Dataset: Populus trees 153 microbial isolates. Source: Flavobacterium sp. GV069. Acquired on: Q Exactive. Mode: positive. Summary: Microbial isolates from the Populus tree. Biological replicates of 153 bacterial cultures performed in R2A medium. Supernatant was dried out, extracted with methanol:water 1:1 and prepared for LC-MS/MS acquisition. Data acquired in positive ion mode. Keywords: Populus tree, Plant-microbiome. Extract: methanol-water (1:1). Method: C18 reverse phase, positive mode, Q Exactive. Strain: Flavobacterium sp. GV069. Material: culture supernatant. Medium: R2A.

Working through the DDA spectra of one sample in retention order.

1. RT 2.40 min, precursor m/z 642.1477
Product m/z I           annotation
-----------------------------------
354.0511    33
486.1415    42
496.1257    63
562.1351    18
580.1467    56          C27H22F3N7O3P+ (CH2O3 lost)
582.1267    51          C26H20F3N7O4P+ (C2H4O2 lost)
598.1581    34          C27H24F3N7O4P+ (CO2 lost)
606.1270    48          C28H20F3N7O4P+ (2 H2O lost)
624.1371    82          C28H22F3N7O5P+ (H2O lost)
642.1474    100         C28H24F3N7O6P+ precursor
Result: Formula C28H23F3N7O6P ([M+H]+), rings plus double bonds: 20. No structure assigned.

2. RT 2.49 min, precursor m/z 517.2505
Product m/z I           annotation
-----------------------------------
114.0915    27          C6H12NO+
145.1337    74          C7H17N2O+
155.1180    100         C8H15N2O+
217.1186    54          C9H17N2O4+
265.1186    42          C13H17N2O4+
301.1397    51          C13H21N2O6+
327.1191    64          C14H19N2O7+
345.1297    27          C14H21N2O8+
481.2298    30          C22H33N4O8+ (2 H2O lost)
499.2404    38          C22H35N4O9+ (H2O lost)
Result: Ion C22H37N4O10+, likely [M+H]+ of C22H36N4O10; structure open.
Ranked candidates for C22H36N4O10 [M+H]+: CC(=O)NCCCCCNC(=O)C(O)(CC(=O)O)CC(=O)NCCCCCN(O)C(=O)C=CC(=O)O (in silico), p=0.14 | something else, p=0.86

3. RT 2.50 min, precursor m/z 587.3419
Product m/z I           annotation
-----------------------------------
154.0865    8           C8H12NO2+
165.1025    5           C9H13N2O+
183.1132    6           C9H15N2O2+
187.1079    61          C8H15N2O3+
201.1236    100         C9H17N2O3+
283.1292    13          C13H19N2O5+
387.2244    48          C17H31N4O6+
388.2276    7
401.2401    42          C18H33N4O6+
587.3403    8           C26H47N6O9+ precursor
Result: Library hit: desmethylenylnocardamine; C26H46N6O9; [M+H]+; O=C1CCC(=O)N(O)CCCCCNC(=O)CCC(=O)N(O)CCCCNC(=O)CCC(=O)N(O)CCCCCN1. Isomers are not excluded. Class: Phenylpropanoids and polyketides / Macrolactams.

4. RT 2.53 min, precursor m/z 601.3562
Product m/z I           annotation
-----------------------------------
100.0394    5           C4H6NO2+
154.0863    5           C8H12NO2+
165.1024    6           C9H13N2O+
183.1130    7           C9H15N2O2+
201.1235    100         C9H17N2O3+
202.1271    5
283.1291    11          C13H19N2O5+
401.2399    66          C18H33N4O6+
402.2431    7
601.3564    5           C27H49N6O9+ precursor
Result: Level 2: deferrioxamine E | C27H48N6O9 | [M+H]+ | O=C1CCC(=O)N(O)CCCCCNC(=O)CCC(=O)N(O)CCCCCNC(=O)CCC(=O)N(O)CCCCCN1. (Macrolactams)

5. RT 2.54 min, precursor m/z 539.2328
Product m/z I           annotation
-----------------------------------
167.1157    17          C7H16N2NaO+
177.1001    11          C8H14N2NaO+
237.1212    13          C10H18N2NaO3+
263.1007    7           C11H16N2NaO4+
281.1112    17          C11H18N2NaO5+
323.1218    29          C13H20N2NaO6+
349.1010    4           C14H18N2NaO7+
395.1067    84          C15H20N2NaO9+
396.1098    9
539.2329    100         C22H36N4NaO10+ precursor
Result: Ion C22H36N4NaO10+, likely [M+Na]+ of C22H36N4O10; structure open.
Ranked candidates for C22H36N4O10 [M+Na]+: CC(=O)NCCCCCNC(=O)C(O)(CC(=O)O)CC(=O)NCCCCCN(O)C(=O)C=CC(=O)O (in silico), p=0.12 | something else, p=0.88

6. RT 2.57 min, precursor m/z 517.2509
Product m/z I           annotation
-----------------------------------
114.0915    30          C6H12NO+
145.1337    83          C7H17N2O+
155.1181    100         C8H15N2O+
217.1187    56          C9H17N2O4+
265.1187    43          C13H17N2O4+
301.1399    50          C13H21N2O6+
327.1191    69          C14H19N2O7+
345.1297    30          C14H21N2O8+
481.2300    32          C22H33N4O8+ (2 H2O lost)
499.2405    40          C22H35N4O9+ (H2O lost)
Result: Ion C22H37N4O10+, likely [M+H]+ of C22H36N4O10; structure open.
Ranked candidates for C22H36N4O10 [M+H]+: CC(=O)NCCCCCNC(=O)C(O)(CC(=O)O)CC(=O)NCCCCCN(O)C(=O)C=CC(=O)O (in silico), p=0.14 | something else, p=0.86

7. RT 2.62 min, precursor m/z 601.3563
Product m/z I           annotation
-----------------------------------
100.0394    5           C4H6NO2+
154.0864    6           C8H12NO2+
165.1025    7           C9H13N2O+
183.1131    7           C9H15N2O2+
201.1236    100         C9H17N2O3+
202.1271    4
283.1292    11          C13H19N2O5+
401.2401    66          C18H33N4O6+
402.2431    7
601.3569    5           C27H49N6O9+ precursor
Result: C27H48N6O9, seen as [M+H]+. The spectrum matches deferrioxamine E, O=C1CCC(=O)N(O)CCCCCNC(=O)CCC(=O)N(O)CCCCCNC(=O)CCC(=O)N(O)CCCCCN1 (MSI level 2).

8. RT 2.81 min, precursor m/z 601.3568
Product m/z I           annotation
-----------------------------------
100.0393    3           C4H6NO2+
154.0865    6           C8H12NO2+
165.1025    6           C9H13N2O+
183.1130    7           C9H15N2O2+
201.1236    100         C9H17N2O3+
202.1275    4
283.1294    11          C13H19N2O5+
401.2401    67          C18H33N4O6+
402.2431    8
601.3574    6           C27H49N6O9+ precursor
Result: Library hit: deferrioxamine E; C27H48N6O9; [M+H]+; O=C1CCC(=O)N(O)CCCCCNC(=O)CCC(=O)N(O)CCCCCNC(=O)CCC(=O)N(O)CCCCCN1.

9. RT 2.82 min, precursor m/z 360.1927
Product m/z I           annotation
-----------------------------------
116.0707    16          C5H10NO2+
132.1021    33          C6H14NO2+
183.1130    15          C9H15N2O2+
201.1235    62          C9H17N2O3+
213.1235    11          C10H17N2O3+
217.1339    100         C13H17N2O+
245.1288    39          C14H17N2O2+
263.1394    11          C14H19N2O3+ (C5H7NO lost)
273.1237    22          C15H17N2O3+ (C4H9NO lost)
301.1188    14          C16H17N2O4+ (C3H9N lost)
Result: Ion C19H26N3O4+, likely [M+H]+ of C19H25N3O4; structure open.
Ranked candidates for C19H25N3O4 [M+H]+: Pro-Phe-Pro, O=C(NC(Cc1ccccc1)C(=O)N1CCCC1C(=O)O)C1CCCN1, p=0.46 | Phe-Pro-Pro, NC(Cc1ccccc1)C(=O)N1CCCC1C(=O)N1CCCC1C(=O)O, p=0.19 | something else, p=0.35

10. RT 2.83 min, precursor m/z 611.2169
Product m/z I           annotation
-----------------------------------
239.1006    8           C9H16N2NaO4+
249.0848    15          C10H14N2NaO4+
281.1111    8           C11H18N2NaO5+
309.1060    10          C12H18N2NaO6+
323.1218    21          C13H20N2NaO6+
349.1011    7           C14H18N2NaO7+
353.0959    7           C13H18N2NaO8+
395.1066    87          C15H20N2NaO9+
396.1101    9
611.2175    100         C24H36N4NaO13+ precursor
Result: Ion C24H36N4NaO13+, likely [M+Na]+ of C24H36N4O13; structure open.

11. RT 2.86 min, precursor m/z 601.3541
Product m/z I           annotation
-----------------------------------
154.0864    5           C8H12NO2+
165.1026    5           C9H13N2O+
166.0863    4           C9H12NO2+
183.1131    7           C9H15N2O2+
201.1235    100         C9H17N2O3+
202.1272    5
283.1292    12          C13H19N2O5+
401.2400    59          C18H33N4O6+
402.2426    8
601.3567    5           C27H49N6O9+ precursor
Result: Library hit: deferrioxamine E; C27H48N6O9; [M+H]+; O=C1CCC(=O)N(O)CCCCCNC(=O)CCC(=O)N(O)CCCCCNC(=O)CCC(=O)N(O)CCCCCN1. Belongs to Macrolactams.

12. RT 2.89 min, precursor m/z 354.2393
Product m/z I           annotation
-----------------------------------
116.0708    22          C5H10NO2+
120.0809    19          C8H10N+
167.1545    100         C10H19N2+
195.1494    81          C11H19N2O+
208.0971    53          C11H14NO3+
211.1807    46          C12H23N2O+
223.1444    76          C12H19N2O2+
241.1551    18          C12H21N2O3+
257.1863    22          C13H25N2O3+ (C5H7NO lost)
354.2393    26          C18H32N3O4+ precursor
Result: Ion C18H32N3O4+, likely [M+H]+ of C18H31N3O4; structure open.
